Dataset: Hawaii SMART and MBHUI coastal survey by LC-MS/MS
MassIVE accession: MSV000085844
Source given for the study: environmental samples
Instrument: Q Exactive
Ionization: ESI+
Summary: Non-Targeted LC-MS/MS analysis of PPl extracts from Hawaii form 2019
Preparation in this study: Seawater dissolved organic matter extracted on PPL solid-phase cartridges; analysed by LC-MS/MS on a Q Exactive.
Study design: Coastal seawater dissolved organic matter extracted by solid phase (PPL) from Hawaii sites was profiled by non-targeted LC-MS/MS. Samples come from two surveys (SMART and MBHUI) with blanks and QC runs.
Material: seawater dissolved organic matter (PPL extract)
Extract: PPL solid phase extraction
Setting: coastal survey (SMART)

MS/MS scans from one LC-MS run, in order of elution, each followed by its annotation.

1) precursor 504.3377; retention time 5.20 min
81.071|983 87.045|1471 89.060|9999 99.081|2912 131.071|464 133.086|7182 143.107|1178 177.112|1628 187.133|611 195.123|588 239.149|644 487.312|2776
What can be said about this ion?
Ion C22H50NO11+, likely [M+NH4]+ of C22H46O11; structure open. Likely class: Organooxygen compounds. (p = 0.99).
Assigned peaks: 487.312 = C22H47O11+ (NH3 lost); 239.149 = C10H23O6+; 195.123 = C8H19O5+; 187.133 = C10H19O3+; 177.112 = C8H17O4+; 143.107 = C8H15O2+; 133.086 = C6H13O3+; 131.071 = C6H11O3+; 99.081 = C6H11O+; 89.060 = C4H9O2+; 87.045 = C4H7O2+; 81.071 = C6H9+

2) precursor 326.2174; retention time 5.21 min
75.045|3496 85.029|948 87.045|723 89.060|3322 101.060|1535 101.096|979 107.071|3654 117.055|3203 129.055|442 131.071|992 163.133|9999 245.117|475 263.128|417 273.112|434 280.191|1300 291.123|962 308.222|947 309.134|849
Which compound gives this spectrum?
Ion C14H32NO7+, likely [M+NH4]+ of C14H28O7; structure open. Likely class: Organooxygen compounds. (p = 0.97).
Assigned peaks: 163.133 = C8H19O3+ (C6H13NO4 lost); 131.071 = C6H11O3+ (C8H21NO4 lost); 129.055 = C6H9O3+ (C8H23NO4 lost); 117.055 = C5H9O3+; 107.071 = C4H11O3+; 101.096 = C6H13O+; 101.060 = C5H9O2+; 89.060 = C4H9O2+; 87.045 = C4H7O2+; 85.029 = C4H5O2+; 75.045 = C3H7O2+
Structure candidates for C14H28O7 [M+NH4]+, most likely first: CCCCOCCOCCOC1OC(C)C(O)C(O)C1O (in silico) 14%; CC(C)COCCOCCOC1OC(C)C(O)C(O)C1O 5%; other 81%

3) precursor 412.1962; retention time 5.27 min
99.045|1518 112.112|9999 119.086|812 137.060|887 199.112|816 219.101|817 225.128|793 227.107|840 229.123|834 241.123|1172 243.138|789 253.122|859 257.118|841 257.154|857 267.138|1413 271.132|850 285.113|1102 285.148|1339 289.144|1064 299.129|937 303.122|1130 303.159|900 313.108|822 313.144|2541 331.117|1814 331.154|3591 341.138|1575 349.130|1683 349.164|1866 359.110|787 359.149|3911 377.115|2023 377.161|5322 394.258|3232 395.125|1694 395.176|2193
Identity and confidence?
Composition C20H30NO8+; not identified further. (p = 1.00).
Assigned peaks: 377.161 = C20H25O7+ (H2O + NH3 lost); 359.149 = C20H23O6+ (2 H2O + NH3 lost); 349.130 = C18H21O7+ (C2H9NO lost); 341.138 = C20H21O5+ (H9NO3 lost); 331.154 = C19H23O5+ (CH7NO3 lost); 313.144 = C19H21O4+ (CH9NO4 lost); 313.108 = C18H17O5+ (C2H13NO3 lost); 299.129 = C18H19O4+ (C2H11NO4 lost); 289.144 = C17H21O4+ (C3H9NO4 lost); 285.148 = C18H21O3+ (C2H9NO5 lost); 285.113 = C17H17O4+ (C3H13NO4 lost); 267.138 = C18H19O2+ (C2H11NO6 lost); 257.154 = C17H21O2+ (C3H9NO6 lost); 253.122 = C17H17O2+ (C3H13NO6 lost); 243.138 = C16H19O2+ (C4H11NO6 lost); 229.123 = C15H17O2+ (C5H13NO6 lost); 225.128 = C16H17O+ (C4H13NO7 lost); 219.101 = C13H15O3+ (C7H15NO5 lost); 199.112 = C14H15O+; 137.060 = C8H9O2+; 119.086 = C9H11+; 99.045 = C5H7O2+

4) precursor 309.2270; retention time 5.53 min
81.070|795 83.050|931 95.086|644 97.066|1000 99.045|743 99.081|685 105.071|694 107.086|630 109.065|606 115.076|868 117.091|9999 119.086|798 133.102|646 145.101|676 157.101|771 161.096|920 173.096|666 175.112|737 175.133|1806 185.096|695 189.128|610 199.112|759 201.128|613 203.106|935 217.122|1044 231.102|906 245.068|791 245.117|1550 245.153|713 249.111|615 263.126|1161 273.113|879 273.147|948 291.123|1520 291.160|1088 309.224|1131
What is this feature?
Ion C15H33O6+, likely [M+H]+ of C15H32O6; structure open. (p = 0.98).
Assigned peaks: 309.224 = precursor; 175.133 = C9H19O3+ (C6H14O3 lost); 161.096 = C11H13O+ (C4H20O5 lost); 157.101 = C12H13+ (C3H20O6 lost); 145.101 = C11H13+ (C4H20O6 lost); 133.102 = C10H13+ (C5H20O6 lost); 119.086 = C9H11+ (C6H22O6 lost); 117.091 = C6H13O2+ (C9H20O4 lost); 115.076 = C6H11O2+ (C9H22O4 lost); 109.065 = C7H9O+; 107.086 = C8H11+; 105.071 = C8H9+; 99.081 = C6H11O+; 99.045 = C5H7O2+; 97.066 = C6H9O+; 95.086 = C7H11+; 83.050 = C5H7O+; 81.070 = C6H9+

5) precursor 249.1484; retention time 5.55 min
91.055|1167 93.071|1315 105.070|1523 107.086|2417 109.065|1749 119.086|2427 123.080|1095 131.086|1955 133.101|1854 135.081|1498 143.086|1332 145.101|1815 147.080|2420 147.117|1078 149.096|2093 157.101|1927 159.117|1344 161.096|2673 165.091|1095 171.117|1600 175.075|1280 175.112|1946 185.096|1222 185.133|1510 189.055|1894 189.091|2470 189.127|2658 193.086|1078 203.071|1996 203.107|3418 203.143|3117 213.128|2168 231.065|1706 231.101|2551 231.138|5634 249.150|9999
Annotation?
Ion C15H21O3+, likely [M+H]+ of C15H20O3; structure open. (p = 0.97).
Assigned peaks: 249.150 = precursor; 231.138 = C15H19O2+ (H2O lost); 213.128 = C15H17O+ (2 H2O lost); 203.143 = C14H19O+ (CH2O2 lost); 203.107 = C13H15O2+ (C2H6O lost); 193.086 = C11H13O3+ (C4H8 lost); 189.127 = C13H17O+ (C2H4O2 lost); 189.091 = C12H13O2+ (C3H8O lost); 185.133 = C14H17+ (CH2O2 + H2O lost); 185.096 = C13H13O+ (C2H8O2 lost); 175.112 = C12H15O+ (C3H6O2 lost); 175.075 = C11H11O2+ (C4H10O lost); 171.117 = C13H15+ (C2H6O3 lost); 165.091 = C10H13O2+ (C5H8O lost); 161.096 = C11H13O+ (C4H8O2 lost); 159.117 = C12H15+ (C3H6O3 lost); 157.101 = C12H13+ (C3H8O3 lost); 149.096 = C10H13O+ (C5H8O2 lost); 147.117 = C11H15+ (C4H6O3 lost); 147.080 = C10H11O+ (C5H10O2 lost); 145.101 = C11H13+ (C4H8O3 lost); 143.086 = C11H11+ (C4H10O3 lost); 135.081 = C9H11O+ (C6H10O2 lost); 133.101 = C10H13+ (C5H8O3 lost); 131.086 = C10H11+ (C5H10O3 lost); 123.080 = C8H11O+ (C7H10O2 lost); 119.086 = C9H11+ (C6H10O3 lost); 109.065 = C7H9O+ (C8H12O2 lost); 107.086 = C8H11+ (C7H10O3 lost); 105.070 = C8H9+ (C7H12O3 lost); 93.071 = C7H9+ (C8H12O3 lost); 91.055 = C7H7+ (C8H14O3 lost)
Structure candidates for C15H20O3 [M+H]+, most likely first: parthenolide, C=C1C(=O)OC2C1CCC(C)=CCCC1(C)OC21 6%; CC1=C2CC3OC3(C)C2CC2C(C1)OC(=O)C2C 4%; other 90%

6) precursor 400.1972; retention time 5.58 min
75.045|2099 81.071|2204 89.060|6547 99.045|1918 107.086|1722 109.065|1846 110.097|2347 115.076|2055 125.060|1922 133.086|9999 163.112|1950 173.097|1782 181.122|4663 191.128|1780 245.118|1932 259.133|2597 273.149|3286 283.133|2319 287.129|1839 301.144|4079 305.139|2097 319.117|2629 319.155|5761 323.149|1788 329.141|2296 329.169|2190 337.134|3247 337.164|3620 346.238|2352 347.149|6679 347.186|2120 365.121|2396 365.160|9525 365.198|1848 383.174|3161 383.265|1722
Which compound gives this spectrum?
Composition C19H30NO8+; not identified further. (p = 1.00).
Assigned peaks: 365.160 = C19H25O7+ (H2O + NH3 lost); 347.149 = C19H23O6+ (2 H2O + NH3 lost); 323.149 = C17H23O6+ (C2H7NO2 lost); 319.155 = C18H23O5+ (CH7NO3 lost); 305.139 = C17H21O5+ (C2H9NO3 lost); 301.144 = C18H21O4+ (CH9NO4 lost); 287.129 = C17H19O4+ (C2H11NO4 lost); 283.133 = C18H19O3+ (CH11NO5 lost); 273.149 = C17H21O3+ (C2H9NO5 lost); 259.133 = C16H19O3+ (C3H11NO5 lost); 191.128 = C9H19O4+; 181.122 = C11H17O2+; 173.097 = C12H13O+; 163.112 = C11H15O+; 133.086 = C6H13O3+; 125.060 = C7H9O2+; 115.076 = C6H11O2+; 109.065 = C7H9O+; 107.086 = C8H11+; 99.045 = C5H7O2+; 89.060 = C4H9O2+; 81.071 = C6H9+; 75.045 = C3H7O2+

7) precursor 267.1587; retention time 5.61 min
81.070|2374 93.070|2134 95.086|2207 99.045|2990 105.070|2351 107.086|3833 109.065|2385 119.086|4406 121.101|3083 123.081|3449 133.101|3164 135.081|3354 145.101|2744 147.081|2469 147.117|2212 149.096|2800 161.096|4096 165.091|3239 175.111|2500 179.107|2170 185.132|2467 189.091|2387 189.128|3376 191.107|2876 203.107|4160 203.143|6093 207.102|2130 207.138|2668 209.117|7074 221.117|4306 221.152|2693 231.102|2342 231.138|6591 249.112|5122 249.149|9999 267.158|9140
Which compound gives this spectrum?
Composition C15H23O4+; not identified further. (p = 1.00).
Assigned peaks: 267.158 = precursor; 249.149 = C15H21O3+ (H2O lost); 231.138 = C15H19O2+ (2 H2O lost); 209.117 = C12H17O3+ (C3H6O lost); 207.138 = C13H19O2+ (C2H4O2 lost); 207.102 = C12H15O3+ (C3H8O lost); 203.143 = C14H19O+ (CH2O2 + H2O lost); 203.107 = C13H15O2+ (C2H8O2 lost); 191.107 = C12H15O2+ (C3H8O2 lost); 189.128 = C13H17O+ (C2H6O3 lost); 189.091 = C12H13O2+ (C3H10O2 lost); 185.132 = C14H17+ (CH6O4 lost); 179.107 = C11H15O2+ (C4H8O2 lost); 175.111 = C12H15O+ (C3H8O3 lost); 165.091 = C10H13O2+ (C5H10O2 lost); 161.096 = C11H13O+ (C4H10O3 lost); 149.096 = C10H13O+ (C5H10O3 lost); 147.117 = C11H15+ (C4H8O4 lost); 147.081 = C10H11O+ (C5H12O3 lost); 145.101 = C11H13+ (C4H10O4 lost); 135.081 = C9H11O+ (C6H12O3 lost); 133.101 = C10H13+ (C5H10O4 lost); 123.081 = C8H11O+ (C7H12O3 lost); 121.101 = C9H13+ (C6H10O4 lost); 119.086 = C9H11+ (C6H12O4 lost); 109.065 = C7H9O+ (C8H14O3 lost); 107.086 = C8H11+ (C7H12O4 lost); 105.070 = C8H9+ (C7H14O4 lost); 99.045 = C5H7O2+ (C10H16O2 lost); 95.086 = C7H11+ (C8H12O4 lost); 93.070 = C7H9+ (C8H14O4 lost); 81.070 = C6H9+ (C9H14O4 lost)

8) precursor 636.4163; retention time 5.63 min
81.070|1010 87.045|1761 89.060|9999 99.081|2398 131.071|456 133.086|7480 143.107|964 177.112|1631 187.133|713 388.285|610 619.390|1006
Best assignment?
Ion C28H62NO14+, likely [M+NH4]+ of C28H58O14; structure open. (p = 0.99).
Assigned peaks: 619.390 = C28H59O14+ (NH3 lost); 187.133 = C10H19O3+; 177.112 = C8H17O4+; 143.107 = C8H15O2+; 133.086 = C6H13O3+; 131.071 = C6H11O3+; 99.081 = C6H11O+; 89.060 = C4H9O2+; 87.045 = C4H7O2+; 81.070 = C6H9+
